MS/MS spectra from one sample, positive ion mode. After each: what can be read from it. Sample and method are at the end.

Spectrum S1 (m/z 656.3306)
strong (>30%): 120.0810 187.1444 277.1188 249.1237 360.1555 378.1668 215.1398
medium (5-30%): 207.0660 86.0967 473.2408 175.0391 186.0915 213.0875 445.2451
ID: C33H46N5O9+; most likely C33H45N5O9 as [M+H]+. No structure assigned. Confidence 0.97. Eluted at 2.6 min.
Ranked candidates for C33H45N5O9 [M+H]+: CCC(C)C(NC(=O)C(NC(=O)C(CCC(=O)O)NC(=O)C(N)Cc1ccccc1)C(C)O)C(=O)NC(Cc1ccccc1)C(=O)O (in silico) (0.07) | CC(C)CC(NC(=O)C(NC(=O)C(CCC(=O)O)NC(=O)C(N)Cc1ccccc1)C(C)O)C(=O)NC(Cc1ccccc1)C(=O)O (in silico) (0.06) | not listed (0.87)
Annotated peaks: 86.0967 = C5H12N+ | 120.0810 = C8H10N+ | 175.0391 = C10H7O3+ | 186.0915 = C12H12NO+ | 187.1444 = C9H19N2O2+ | 213.0875 = C9H13N2O4+ | 215.1398 = C10H19N2O3+ | 249.1237 = C13H17N2O3+ | 277.1188 = C14H17N2O4+ | 360.1555 = C18H22N3O5+ | 378.1668 = C18H24N3O6+ | 473.2408 = C24H33N4O6+ (C9H13NO3 lost)

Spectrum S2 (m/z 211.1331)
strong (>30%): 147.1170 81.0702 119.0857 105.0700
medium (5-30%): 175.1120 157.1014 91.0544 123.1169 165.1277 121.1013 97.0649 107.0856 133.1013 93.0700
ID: The ion is C12H19O3+. Possibly formed in the source. Confidence 1.00. Eluted at 2.6 min.
Annotated peaks: 81.0702 = C6H9+ (C6H10O3 lost) | 91.0544 = C7H7+ (C5H12O3 lost) | 93.0700 = C7H9+ (C5H10O3 lost) | 97.0649 = C6H9O+ (C6H10O2 lost) | 105.0700 = C8H9+ (C4H10O3 lost) | 107.0856 = C8H11+ (C4H8O3 lost) | 119.0857 = C9H11+ (C3H8O3 lost) | 121.1013 = C9H13+ (C3H6O3 lost) | 123.1169 = C9H15+ (C3H4O3 lost) | 133.1013 = C10H13+ (C2H6O3 lost) | 147.1170 = C11H15+ (CH2O2 + H2O lost) | 157.1014 = C12H13+ (3 H2O lost) | 165.1277 = C11H17O+ (CH2O2 lost) | 175.1120 = C12H15O+ (2 H2O lost)

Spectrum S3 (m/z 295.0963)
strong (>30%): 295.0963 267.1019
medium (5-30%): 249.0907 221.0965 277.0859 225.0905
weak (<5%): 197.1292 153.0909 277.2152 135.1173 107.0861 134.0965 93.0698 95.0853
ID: The ion is C18H15O4+. Confidence 1.00. Eluted at 2.7 min.
Ranked candidates for C18H16O5 [M+H-H2O]+: 2-hydroxy-3,4-bis[(4-hydroxyphenyl)methyl]-2H-furan-5-one, O=C1OC(O)C(Cc2ccc(O)cc2)=C1Cc1ccc(O)cc1 (0.12) | not listed (0.88)
Annotated peaks: 93.0698 = C7H9+ | 221.0965 = C16H13O+ (C2H2O3 lost) | 225.0905 = C15H13O2+ (C3H2O2 lost) | 249.0907 = C17H13O2+ (CH2O2 lost) | 267.1019 = C17H15O3+ (CO lost) | 277.0859 = C18H13O3+ (H2O lost) | 295.0963 = C18H15O4+ (precursor)

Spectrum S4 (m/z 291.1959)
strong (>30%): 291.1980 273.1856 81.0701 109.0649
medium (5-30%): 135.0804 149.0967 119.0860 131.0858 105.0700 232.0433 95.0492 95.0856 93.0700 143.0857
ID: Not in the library, but it fragments like 8-[3-oxo-2-[(E)-pent-2-enyl]cyclopenten-1-yl]octanoic acid (CCC=CCC1=C(CCCCCCCC(=O)O)CCC1=O) offset by -2.0157 = -H2. That gives C18H26O3 ([M+H]+). The link is tentative. Eluted at 2.7 min.
Annotated peaks: 81.0701 = C6H9+ | 93.0700 = C7H9+ (C11H18O3 lost) | 95.0492 = C6H7O+ (C12H20O2 lost) | 95.0856 = C7H11+ (C11H16O3 lost) | 105.0700 = C8H9+ (C10H18O3 lost) | 109.0649 = C7H9O+ (C11H18O2 lost) | 119.0860 = C9H11+ (C9H16O3 lost) | 131.0858 = C10H11+ (C8H16O3 lost) | 135.0804 = C9H11O+ (C9H16O2 lost) | 143.0857 = C11H11+ (C7H16O3 lost) | 149.0967 = C10H13O+ (C8H14O2 lost) | 273.1856 = C18H25O2+ (H2O lost) | 291.1980 = C18H27O3+ (precursor)

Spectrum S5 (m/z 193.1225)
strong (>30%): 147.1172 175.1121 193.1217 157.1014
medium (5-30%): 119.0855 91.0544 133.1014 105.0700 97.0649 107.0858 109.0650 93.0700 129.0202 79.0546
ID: The ion is C12H17O2+. Confidence 1.00. Eluted at 2.6 min.
Annotated peaks: 79.0546 = C6H7+ (C6H10O2 lost) | 91.0544 = C7H7+ (C5H10O2 lost) | 93.0700 = C7H9+ (C5H8O2 lost) | 97.0649 = C6H9O+ (C6H8O lost) | 105.0700 = C8H9+ (C4H8O2 lost) | 107.0858 = C8H11+ (C4H6O2 lost) | 109.0650 = C7H9O+ (C5H8O lost) | 119.0855 = C9H11+ (C3H6O2 lost) | 133.1014 = C10H13+ (C2H4O2 lost) | 147.1172 = C11H15+ (CH2O2 lost) | 157.1014 = C12H13+ (2 H2O lost) | 175.1121 = C12H15O+ (H2O lost) | 193.1217 = C12H17O2+ (precursor)

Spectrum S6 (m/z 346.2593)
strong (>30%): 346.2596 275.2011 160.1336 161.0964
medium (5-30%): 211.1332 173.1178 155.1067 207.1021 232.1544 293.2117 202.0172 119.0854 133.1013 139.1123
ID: The ion is C18H36NO5+. Confidence 0.97. Eluted at 2.8 min.
Annotated peaks: 119.0854 = C9H11+ | 133.1013 = C10H13+ | 139.1123 = C9H15O+ | 155.1067 = C9H15O2+ (C9H21NO3 lost) | 160.1336 = C8H18NO2+ (C10H18O3 lost) | 161.0964 = C11H13O+ (C7H23NO4 lost) | 173.1178 = C9H17O3+ (C9H19NO2 lost) | 232.1544 = C11H22NO4+ (C7H14O lost) | 275.2011 = C18H27O2+ (H9NO3 lost) | 293.2117 = C18H29O3+ (2 H2O + NH3 lost) | 346.2596 = C18H36NO5+ (precursor)

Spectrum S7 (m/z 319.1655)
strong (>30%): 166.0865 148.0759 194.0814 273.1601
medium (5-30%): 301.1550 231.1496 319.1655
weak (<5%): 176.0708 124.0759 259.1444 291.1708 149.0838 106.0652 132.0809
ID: C17H23N2O4+; most likely C17H22N2O4 as [M+H]+. No structure assigned. Confidence 0.95. Eluted at 2.7 min.
Annotated peaks: 124.0759 = C7H10NO+ (C10H13NO3 lost) | 148.0759 = C9H10NO+ (C8H13NO3 lost) | 166.0865 = C9H12NO2+ (C8H11NO2 lost) | 176.0708 = C10H10NO2+ (C7H13NO2 lost) | 194.0814 = C10H12NO3+ (C7H11NO lost) | 231.1496 = C14H19N2O+ (C3H4O3 lost) | 259.1444 = C15H19N2O2+ (C2H4O2 lost) | 273.1601 = C16H21N2O2+ (CH2O2 lost) | 301.1550 = C17H21N2O3+ (H2O lost) | 319.1655 = C17H23N2O4+ (precursor)

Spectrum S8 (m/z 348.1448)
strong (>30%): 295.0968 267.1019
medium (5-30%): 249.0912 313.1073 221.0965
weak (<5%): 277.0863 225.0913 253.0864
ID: The ion is C18H22NO6+. Confidence 0.99. Eluted at 2.7 min.
Annotated peaks: 221.0965 = C16H13O+ (C2H9NO5 lost) | 249.0912 = C17H13O2+ (CH9NO4 lost) | 267.1019 = C17H15O3+ (CH7NO3 lost) | 295.0968 = C18H15O4+ (2 H2O + NH3 lost) | 313.1073 = C18H17O5+ (H2O + NH3 lost)

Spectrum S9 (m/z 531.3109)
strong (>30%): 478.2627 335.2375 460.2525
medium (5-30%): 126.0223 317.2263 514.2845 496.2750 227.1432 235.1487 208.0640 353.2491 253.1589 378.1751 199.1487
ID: C26H47N2O7S+; most likely C26H43NO7S as [M+NH4]+. No structure assigned. Confidence 0.98. Eluted at 2.7 min.
Ranked candidates for C26H43NO7S [M+NH4]+: 7-oxo-taurodeoxycholate, CC(CCC(=O)NCCS(=O)(=O)O)C1CCC2C3C(=O)CC4CC(O)CCC4(C)C3CC(O)C12C (0.44) | not listed (0.56)
Annotated peaks: 126.0223 = C2H8NO3S+ | 199.1487 = C15H19+ | 208.0640 = C7H14NO4S+ | 227.1432 = C16H19O+ | 353.2491 = C24H33O2+ (C2H14N2O5S lost) | 460.2525 = C26H38NO4S+ (H9NO3 lost) | 478.2627 = C26H40NO5S+ (2 H2O + NH3 lost) | 496.2750 = C26H42NO6S+ (H2O + NH3 lost) | 514.2845 = C26H44NO7S+ (NH3 lost)

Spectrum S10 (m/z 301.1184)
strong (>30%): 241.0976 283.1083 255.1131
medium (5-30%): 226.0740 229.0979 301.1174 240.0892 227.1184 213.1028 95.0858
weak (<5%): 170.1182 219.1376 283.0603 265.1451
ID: C16H17N2O4+; most likely C16H16N2O4 as [M+H]+. No structure assigned. Confidence 0.89. Eluted at 2.8 min.
Ranked candidates for C16H16N2O4 [M+H]+: C=CC1=C(C)C(=CC2=NC(=O)C(CCC(=O)O)=C2C)NC1=O (0.16) | not listed (0.84)
Annotated peaks: 95.0858 = C7H11+ | 213.1028 = C13H13N2O+ (C3H4O3 lost) | 226.0740 = C13H10N2O2+• | 227.1184 = C14H15N2O+ (C2H2O3 lost) | 229.0979 = C13H13N2O2+ (C3H4O2 lost) | 240.0892 = C14H12N2O2+• | 241.0976 = C14H13N2O2+ (C2H4O2 lost) | 255.1131 = C15H15N2O2+ (CH2O2 lost) | 283.1083 = C16H15N2O3+ (H2O lost) | 301.1174 = C16H17N2O4+ (precursor)

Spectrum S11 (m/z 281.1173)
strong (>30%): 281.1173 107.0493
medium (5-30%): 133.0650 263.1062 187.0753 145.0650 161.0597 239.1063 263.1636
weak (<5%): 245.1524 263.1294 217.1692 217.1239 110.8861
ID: The ion is C18H17O3+. Confidence 1.00. Eluted at 2.6 min.
Annotated peaks: 107.0493 = C7H7O+ (C11H10O2 lost) | 133.0650 = C9H9O+ (C9H8O2 lost) | 145.0650 = C10H9O+ (C8H8O2 lost) | 161.0597 = C10H9O2+ (C8H8O lost) | 187.0753 = C12H11O2+ (C6H6O lost) | 239.1063 = C16H15O2+ (C2H2O lost) | 263.1062 = C18H15O2+ (H2O lost) | 281.1173 = C18H17O3+ (precursor)

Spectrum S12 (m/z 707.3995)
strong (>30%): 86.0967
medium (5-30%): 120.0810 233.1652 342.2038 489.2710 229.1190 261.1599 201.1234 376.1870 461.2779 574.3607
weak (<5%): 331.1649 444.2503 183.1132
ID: C34H55N6O10+; most likely C34H54N6O10 as [M+H]+. No structure assigned. Confidence 0.95. Eluted at 2.7 min.
Annotated peaks: 86.0967 = C5H12N+ | 120.0810 = C8H10N+ | 201.1234 = C9H17N2O3+ | 229.1190 = C10H17N2O4+ | 233.1652 = C14H21N2O+ | 261.1599 = C15H21N2O2+ | 342.2038 = C16H28N3O5+ | 376.1870 = C19H26N3O5+

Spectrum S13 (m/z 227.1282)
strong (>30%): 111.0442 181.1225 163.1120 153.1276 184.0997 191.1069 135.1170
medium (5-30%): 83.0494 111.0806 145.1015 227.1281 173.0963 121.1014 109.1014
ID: The ion is C12H19O4+. Possibly formed in the source. Confidence 1.00. Eluted at 2.8 min.
Annotated peaks: 83.0494 = C5H7O+ (C7H12O3 lost) | 109.1014 = C8H13+ (C4H6O4 lost) | 111.0442 = C6H7O2+ (C6H12O2 lost) | 111.0806 = C7H11O+ (C5H8O3 lost) | 121.1014 = C9H13+ (C3H6O4 lost) | 135.1170 = C10H15+ (C2H4O4 lost) | 145.1015 = C11H13+ (CH6O4 lost) | 153.1276 = C10H17O+ (C2H2O3 lost) | 163.1120 = C11H15O+ (CH2O2 + H2O lost) | 173.0963 = C12H13O+ (3 H2O lost) | 181.1225 = C11H17O2+ (CH2O2 lost) | 191.1069 = C12H15O2+ (2 H2O lost) | 227.1281 = C12H19O4+ (precursor)

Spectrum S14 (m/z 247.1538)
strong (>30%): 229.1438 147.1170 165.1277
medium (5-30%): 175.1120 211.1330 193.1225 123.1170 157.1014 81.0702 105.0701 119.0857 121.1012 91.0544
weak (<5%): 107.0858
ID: C12H23O5+; most likely C12H22O5 as [M+H]+. No structure assigned. Confidence 1.00. Eluted at 2.6 min.
Ranked candidates for C12H22O5 [M+H]+: 3-hydroxydodecanedioic acid, O=C(O)CCCCCCCCC(O)CC(=O)O (0.43) | 6-hydroxydodecanedioic acid, O=C(O)CCCCCC(O)CCCCC(=O)O (0.08) | 5-hydroxydodecanedioic acid, O=C(O)CCCCCCC(O)CCCC(=O)O (0.05) | not listed (0.44)
Annotated peaks: 81.0702 = C6H9+ (C6H14O5 lost) | 91.0544 = C7H7+ (C5H16O5 lost) | 105.0701 = C8H9+ (C4H14O5 lost) | 107.0858 = C8H11+ (C4H12O5 lost) | 119.0857 = C9H11+ (C3H12O5 lost) | 121.1012 = C9H13+ (C3H10O5 lost) | 123.1170 = C9H15+ (C3H8O5 lost) | 147.1170 = C11H15+ (CH8O5 lost) | 157.1014 = C12H13+ (H10O5 lost) | 165.1277 = C11H17O+ (CH6O4 lost) | 175.1120 = C12H15O+ (H8O4 lost) | 193.1225 = C12H17O2+ (3 H2O lost) | 211.1330 = C12H19O3+ (2 H2O lost) | 229.1438 = C12H21O4+ (H2O lost)

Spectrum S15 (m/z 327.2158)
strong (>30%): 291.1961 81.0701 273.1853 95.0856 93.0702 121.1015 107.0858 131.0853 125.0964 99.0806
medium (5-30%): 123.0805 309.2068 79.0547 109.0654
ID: C18H31O5+; most likely C18H30O5 as [M+H]+. No structure assigned. Confidence 0.78. Eluted at 2.7 min.
Annotated peaks: 79.0547 = C6H7+ | 81.0701 = C6H9+ | 93.0702 = C7H9+ | 95.0856 = C7H11+ | 99.0806 = C6H11O+ | 107.0858 = C8H11+ | 109.0654 = C7H9O+ | 121.1015 = C9H13+ | 123.0805 = C8H11O+ | 125.0964 = C8H13O+ | 131.0853 = C10H11+ (C8H20O5 lost) | 273.1853 = C18H25O2+ (3 H2O lost) | 291.1961 = C18H27O3+ (2 H2O lost) | 309.2068 = C18H29O4+ (H2O lost)

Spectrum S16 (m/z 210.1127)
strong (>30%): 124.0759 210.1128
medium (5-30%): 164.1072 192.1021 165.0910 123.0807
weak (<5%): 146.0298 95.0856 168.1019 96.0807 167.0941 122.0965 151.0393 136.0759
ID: C11H16NO3+; most likely C11H15NO3 as [M+H]+. No structure assigned. Confidence 0.78. Eluted at 2.6 min.
Annotated peaks: 95.0856 = C7H11+ (C4H5NO3 lost) | 123.0807 = C8H11O+ (C3H5NO2 lost) | 124.0759 = C7H10NO+ (C4H6O2 lost) | 164.1072 = C10H14NO+ (CH2O2 lost) | 165.0910 = C10H13O2+ (CH3NO lost) | 168.1019 = C9H14NO2+ (C2H2O lost) | 192.1021 = C11H14NO2+ (H2O lost) | 210.1128 = C11H16NO3+ (precursor)

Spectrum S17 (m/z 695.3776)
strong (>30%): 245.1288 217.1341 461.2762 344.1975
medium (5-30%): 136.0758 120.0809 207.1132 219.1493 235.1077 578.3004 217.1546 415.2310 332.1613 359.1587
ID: C36H51N6O8+; most likely C36H50N6O8 as [M+H]+. No structure assigned. Class: Polypeptides. Confidence 0.97. Eluted at 2.6 min.
Ranked candidates for C36H50N6O8 [M+H]+: CC(NC(=O)C(N)Cc1ccc(O)cc1)C(=O)N1CCCC1C(=O)NC(Cc1ccccc1)C(=O)NC(C(=O)NC(C(=O)O)C(C)C)C(C)C (in silico) (0.22) | not listed (0.78)
Annotated peaks: 120.0809 = C8H10N+ | 136.0758 = C8H10NO+ | 207.1132 = C11H15N2O2+ | 217.1341 = C13H17N2O+ | 217.1546 = C10H21N2O3+ | 219.1493 = C13H19N2O+ | 235.1077 = C12H15N2O3+ | 245.1288 = C14H17N2O2+ | 332.1613 = C17H22N3O4+ | 344.1975 = C19H26N3O3+ | 415.2310 = C17H31N6O6+ | 461.2762 = C24H37N4O5+

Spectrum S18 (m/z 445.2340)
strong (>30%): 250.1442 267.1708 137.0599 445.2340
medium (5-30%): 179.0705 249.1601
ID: The ion is C24H33N2O6+. Confidence 1.00. Eluted at 2.7 min.
Annotated peaks: 137.0599 = C8H9O2+ | 179.0705 = C10H11O3+ | 249.1601 = C14H21N2O2+ (C10H12O4 lost) | 250.1442 = C14H20NO3+ (C10H13NO3 lost) | 267.1708 = C14H23N2O3+ (C10H10O3 lost) | 445.2340 = C24H33N2O6+ (precursor)

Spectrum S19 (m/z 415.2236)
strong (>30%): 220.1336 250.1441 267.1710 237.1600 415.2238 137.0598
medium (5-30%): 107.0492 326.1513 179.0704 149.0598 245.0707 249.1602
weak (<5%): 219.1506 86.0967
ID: C23H31N2O5+; most likely C23H30N2O5 as [M+H]+. No structure assigned. Class: Phenols. Confidence 0.99. Eluted at 2.6 min.
Ranked candidates for C23H30N2O5 [M+H]+: COc1cc(CCC(=O)NCCCCNC(=O)CCc2ccc(O)cc2)ccc1O (in silico) (0.20) | not listed (0.80)
Annotated peaks: 86.0967 = C5H12N+ | 107.0492 = C7H7O+ | 137.0598 = C8H9O2+ | 149.0598 = C9H9O2+ | 179.0704 = C10H11O3+ | 220.1336 = C13H18NO2+ (C10H13NO3 lost) | 237.1600 = C13H21N2O2+ (C10H10O3 lost) | 249.1602 = C14H21N2O2+ (C9H10O3 lost) | 250.1441 = C14H20NO3+ (C9H11NO2 lost) | 267.1710 = C14H23N2O3+ (C9H8O2 lost) | 415.2238 = C23H31N2O5+ (precursor)

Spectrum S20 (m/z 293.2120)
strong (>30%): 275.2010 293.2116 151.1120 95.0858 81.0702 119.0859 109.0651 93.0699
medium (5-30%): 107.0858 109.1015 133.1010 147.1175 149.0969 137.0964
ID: The ion is C18H29O3+. Confidence 1.00. Eluted at 2.8 min.
Annotated peaks: 81.0702 = C6H9+ | 93.0699 = C7H9+ | 95.0858 = C7H11+ (C11H18O3 lost) | 107.0858 = C8H11+ (C10H18O3 lost) | 109.0651 = C7H9O+ (C11H20O2 lost) | 109.1015 = C8H13+ (C10H16O3 lost) | 119.0859 = C9H11+ (C9H18O3 lost) | 133.1010 = C10H13+ (C8H16O3 lost) | 137.0964 = C9H13O+ (C9H16O2 lost) | 147.1175 = C11H15+ (C7H14O3 lost) | 149.0969 = C10H13O+ (C8H16O2 lost) | 151.1120 = C10H15O+ (C8H14O2 lost) | 275.2010 = C18H27O2+ (H2O lost) | 293.2116 = C18H29O3+ (precursor)

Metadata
Source: Mus musculus
Instrument: Q Exactive
Preparation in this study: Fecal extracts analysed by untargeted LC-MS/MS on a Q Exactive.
Sample metadata: material: feces; medium: normal chow diet; treatment: BSH inactive (BSH-)
Project: BSH diet mouse fecal QE
Repository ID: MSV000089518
